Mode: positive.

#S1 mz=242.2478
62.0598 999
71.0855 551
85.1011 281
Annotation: Ion formula C15H32NO+; adduct and structure open. Confidence 0.98. Eluted at 1030 s.
Peak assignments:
  85.1011 = C6H13+ loss of C9H19NO
  71.0855 = C5H11+ loss of C10H21NO
  62.0598 = C2H8NO+ loss of C13H24
Ranked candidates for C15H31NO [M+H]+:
  2-(tridec-1-enylamino)ethanol, CCCCCCCCCCCC=CNCCO: 0.13
  not listed: 0.87

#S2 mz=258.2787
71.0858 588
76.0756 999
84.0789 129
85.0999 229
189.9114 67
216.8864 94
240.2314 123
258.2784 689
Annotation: Ion formula C16H36NO+; adduct and structure open. Confidence 0.91. Eluted at 1032 s.
Peak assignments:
  258.2784 = precursor
  76.0756 = C3H10NO+ loss of C13H26
  71.0858 = C5H11+ loss of C11H25NO

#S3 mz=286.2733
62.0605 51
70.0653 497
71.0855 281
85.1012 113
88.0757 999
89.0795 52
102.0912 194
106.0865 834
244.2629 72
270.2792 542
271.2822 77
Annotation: Ion formula C17H36NO2+; adduct and structure open. Confidence 1.00. Eluted at 1038 s.
Peak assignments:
  244.2629 = C15H34NO+ loss of C2H2O
  85.1012 = C6H13+
  71.0855 = C5H11+

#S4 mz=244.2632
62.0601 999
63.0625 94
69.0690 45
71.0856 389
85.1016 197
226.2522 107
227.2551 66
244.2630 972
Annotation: Ion C15H34NO+, likely [M+H]+ of C15H33NO; structure open. Confidence 0.92. Eluted at 1043 s.
Peak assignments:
  244.2630 = precursor
  226.2522 = C15H32N+ loss of H2O
  85.1016 = C6H13+ loss of C9H21NO
  71.0856 = C5H11+ loss of C10H23NO
  69.0690 = C5H9+ loss of C10H25NO
  62.0601 = C2H8NO+ loss of C13H26
Ranked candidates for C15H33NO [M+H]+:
  2-(tridecan-2-ylamino)ethanol, CCCCCCCCCCCC(C)NCCO: 0.15
  not listed: 0.85

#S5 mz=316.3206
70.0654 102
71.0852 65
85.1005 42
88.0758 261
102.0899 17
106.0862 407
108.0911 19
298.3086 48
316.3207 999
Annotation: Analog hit: 2,2'-(Tetradecylimino)diethanol | CCCCCCCCCCCCCCN(CCO)CCO | [M+H]+ | delta +14.0157 | +CH2. Ion C19H42NO2+, neutral C19H41NO2. Reads as one more CH2 (methylated form or homolog). The link is tentative. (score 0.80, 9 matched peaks). Eluted at 1097 s.
Peak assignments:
  316.3207 = precursor
  298.3086 = C19H40NO+ loss of H2O
  106.0862 = C4H12NO2+
  88.0758 = C4H10NO+
  85.1005 = C6H13+
  71.0852 = C5H11+
  70.0654 = C4H8N+

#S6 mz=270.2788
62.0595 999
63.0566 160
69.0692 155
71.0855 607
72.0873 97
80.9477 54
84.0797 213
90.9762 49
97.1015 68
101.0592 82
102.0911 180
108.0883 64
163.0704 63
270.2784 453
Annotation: Ion formula C17H36NO+; adduct and structure open. Confidence 0.98. Eluted at 1108 s.
Peak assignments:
  270.2784 = precursor
  102.0911 = C5H12NO+ loss of C12H24
  97.1015 = C7H13+ loss of C10H23NO
  84.0797 = C5H10N+ loss of C12H26O
  71.0855 = C5H11+ loss of C12H25NO
  69.0692 = C5H9+
  62.0595 = C2H8NO+
Ranked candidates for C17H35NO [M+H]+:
  N-dodecylpentanamide, CCCCCCCCCCCCNC(=O)CCCC: 0.11
  Capsi-amide, CC(=O)NCCCCCCCCCCCCC(C)C: 0.07
  not listed: 0.82

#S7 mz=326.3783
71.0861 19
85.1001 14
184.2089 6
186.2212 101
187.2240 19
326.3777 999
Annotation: [M]+ of C22H48N: Didecyl-dimethylammonium, CCCCCCCCCC[N+](C)(C)CCCCCCCCCC, or an isomer much like it. Confidence 0.93. Eluted at 1138 s.
Peak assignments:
  326.3777 = precursor
  186.2212 = C12H28N+ loss of C10H20
  85.1001 = C6H13+
  71.0861 = C5H11+
Ranked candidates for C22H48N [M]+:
  Didecyl-dimethylammonium, CCCCCCCCCC[N+](C)(C)CCCCCCCCCC: 0.93
  not listed: 0.07

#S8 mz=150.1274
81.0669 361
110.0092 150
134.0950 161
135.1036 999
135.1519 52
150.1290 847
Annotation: Ion formula C10H16N+; adduct and structure open. Confidence 0.93. Eluted at 1160 s.
Peak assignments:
  150.1290 = precursor
  135.1036 = C9H13N+•

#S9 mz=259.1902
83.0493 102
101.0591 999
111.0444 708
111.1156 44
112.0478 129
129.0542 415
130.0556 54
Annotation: Ion C14H27O4+, likely [M+H]+ of C14H26O4; structure open. Confidence 0.99. Eluted at 1162 s.
Peak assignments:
  129.0542 = C6H9O3+ loss of C8H18O
  111.0444 = C6H7O2+ loss of C8H20O2
  101.0591 = C5H9O2+ loss of C9H18O2
  83.0493 = C5H7O+ loss of C9H20O3
Ranked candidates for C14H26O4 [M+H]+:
  Diisobutyl adipate, CC(C)COC(=O)CCCCC(=O)OCC(C)C: 0.25
  dibutyladipate, CCCCOC(=O)CCCCC(=O)OCCCC: 0.14
  not listed: 0.61

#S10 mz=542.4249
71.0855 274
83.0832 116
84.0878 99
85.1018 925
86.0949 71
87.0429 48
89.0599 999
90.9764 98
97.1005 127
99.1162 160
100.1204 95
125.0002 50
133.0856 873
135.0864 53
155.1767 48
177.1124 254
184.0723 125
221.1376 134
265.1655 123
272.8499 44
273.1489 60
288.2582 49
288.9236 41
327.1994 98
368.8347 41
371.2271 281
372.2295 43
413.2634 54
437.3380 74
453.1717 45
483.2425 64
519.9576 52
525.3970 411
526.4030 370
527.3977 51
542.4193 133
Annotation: Ion C27H60NO9+, likely [M+NH4]+ of C27H56O9; structure open. Likely class: Organooxygen compounds. Confidence 0.94. Eluted at 1201 s.
Peak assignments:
  542.4193 = precursor
  525.3970 = C27H57O9+ loss of NH3
  371.2271 = C16H35O9+ loss of C11H25N
  327.1994 = C14H31O8+
  265.1655 = C12H25O6+
  221.1376 = C10H21O5+
  184.0723 = C9H12O4+•
  177.1124 = C8H17O4+
  133.0856 = C6H13O3+
  99.1162 = C7H15+
  97.1005 = C7H13+
  89.0599 = C4H9O2+
  85.1018 = C6H13+
  71.0855 = C5H11+
Ranked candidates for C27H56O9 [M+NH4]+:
  CCCCCCCCCCCOCCOCCOCCOCCOCCOCCOCCOCCO: 0.44
  not listed: 0.56

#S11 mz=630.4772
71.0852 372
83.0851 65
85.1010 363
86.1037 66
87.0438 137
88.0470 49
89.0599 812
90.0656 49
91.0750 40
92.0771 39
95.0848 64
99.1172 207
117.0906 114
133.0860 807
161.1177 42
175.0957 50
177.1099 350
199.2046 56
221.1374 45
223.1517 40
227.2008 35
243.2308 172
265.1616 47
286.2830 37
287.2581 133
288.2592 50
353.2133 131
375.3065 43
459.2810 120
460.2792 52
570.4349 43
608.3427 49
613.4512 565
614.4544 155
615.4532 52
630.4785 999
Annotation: Ion C31H68NO11+, likely [M+NH4]+ of C31H64O11; structure open. Confidence 0.92. Eluted at 1206 s.
Peak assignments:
  630.4785 = precursor
  613.4512 = C31H65O11+ loss of NH3
  459.2810 = C20H43O11+ loss of C11H25N
  287.2581 = C17H35O3+
  243.2308 = C15H31O2+
  227.2008 = C14H27O2+
  221.1374 = C10H21O5+
  199.2046 = C13H27O+
  175.0957 = C8H15O4+
  161.1177 = C8H17O3+
  133.0860 = C6H13O3+
  117.0906 = C6H13O2+
  99.1172 = C7H15+
  95.0848 = C7H11+
  91.0750 = C4H11O2+
  89.0599 = C4H9O2+
  87.0438 = C4H7O2+
  85.1010 = C6H13+
  83.0851 = C6H11+
  71.0852 = C5H11+
Ranked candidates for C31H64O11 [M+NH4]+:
  CCCCCCCCCCCOCCOCCOCCOCCOCCOCCOCCOCCOCCOCCO: 0.48
  not listed: 0.52

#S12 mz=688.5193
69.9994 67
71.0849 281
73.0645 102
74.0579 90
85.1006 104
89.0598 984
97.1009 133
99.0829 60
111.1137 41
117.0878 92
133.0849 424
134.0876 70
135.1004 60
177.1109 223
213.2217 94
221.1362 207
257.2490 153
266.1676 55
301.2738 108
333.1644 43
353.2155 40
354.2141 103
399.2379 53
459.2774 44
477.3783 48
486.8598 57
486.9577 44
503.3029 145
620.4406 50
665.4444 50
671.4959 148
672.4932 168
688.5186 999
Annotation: Ion formula C34H74NO12+; adduct and structure open. Confidence 0.99. Eluted at 1258 s.
Peak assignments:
  688.5186 = precursor
  671.4959 = C34H71O12+ loss of NH3
  503.3029 = C22H47O12+ loss of C12H27N
  459.2774 = C20H43O11+
  353.2155 = C16H33O8+
  301.2738 = C18H37O3+
  213.2217 = C14H29O+
  177.1109 = C8H17O4+
  133.0849 = C6H13O3+
  97.1009 = C7H13+
  89.0598 = C4H9O2+
  85.1006 = C6H13+
  73.0645 = C4H9O+
  71.0849 = C5H11+

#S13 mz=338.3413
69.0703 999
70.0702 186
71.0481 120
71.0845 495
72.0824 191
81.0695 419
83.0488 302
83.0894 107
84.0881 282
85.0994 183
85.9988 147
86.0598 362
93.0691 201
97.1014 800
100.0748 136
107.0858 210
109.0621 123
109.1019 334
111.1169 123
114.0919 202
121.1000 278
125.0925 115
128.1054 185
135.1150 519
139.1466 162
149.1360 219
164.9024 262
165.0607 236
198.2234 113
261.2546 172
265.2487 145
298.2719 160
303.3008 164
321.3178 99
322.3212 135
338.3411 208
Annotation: Ion formula C22H44NO+; adduct and structure open. Confidence 0.99. Eluted at 1258 s.
Peak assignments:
  338.3411 = precursor
  114.0919 = C6H12NO+
  111.1169 = C8H15+
  109.1019 = C8H13+
  107.0858 = C8H11+
  100.0748 = C5H10NO+
  97.1014 = C7H13+
  93.0691 = C7H9+
  86.0598 = C4H8NO+
  83.0488 = C5H7O+
  81.0695 = C6H9+
  71.0845 = C5H11+
  71.0481 = C4H7O+
  69.0703 = C5H9+

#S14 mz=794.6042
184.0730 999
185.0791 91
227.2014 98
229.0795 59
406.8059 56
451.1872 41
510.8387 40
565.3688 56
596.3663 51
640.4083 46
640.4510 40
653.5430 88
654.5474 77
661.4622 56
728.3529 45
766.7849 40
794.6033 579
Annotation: [M+H]+ of PC O-38:5, C46H84NO7P (rule-based lipid annotation). Eluted at 1296 s.
Peak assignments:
  794.6033 = precursor
  654.5474 = C42H72NO4+ loss of C4H13O3P
  227.2014 = C14H27O2+
  184.0730 = C5H15NO4P+

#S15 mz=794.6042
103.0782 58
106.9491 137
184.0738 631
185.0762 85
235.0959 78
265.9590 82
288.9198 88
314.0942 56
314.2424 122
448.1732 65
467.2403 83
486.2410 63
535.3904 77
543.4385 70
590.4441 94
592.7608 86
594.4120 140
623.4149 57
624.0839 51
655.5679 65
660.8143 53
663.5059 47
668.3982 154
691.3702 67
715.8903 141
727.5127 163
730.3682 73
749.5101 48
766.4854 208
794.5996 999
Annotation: ether phosphatidylcholine; PC O-38:5; C46H84NO7P; [M+H]+. Eluted at 1326 s.
Peak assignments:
  794.5996 = precursor
  655.5679 = C43H75O4+ loss of C3H10NO3P
  543.4385 = C35H59O4+
  535.3904 = C32H56O4P+
  467.2403 = C24H38NO6P+•
  235.0959 = C13H15O4+
  184.0738 = C5H15NO4P+

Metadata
Organism or sample type: Homo sapiens
Instrument: 6540 Q-TOF LC/MS
Material: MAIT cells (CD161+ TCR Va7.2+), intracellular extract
Time: 16 h
Treatment: anti-CD3/CD28 antibodies
Project: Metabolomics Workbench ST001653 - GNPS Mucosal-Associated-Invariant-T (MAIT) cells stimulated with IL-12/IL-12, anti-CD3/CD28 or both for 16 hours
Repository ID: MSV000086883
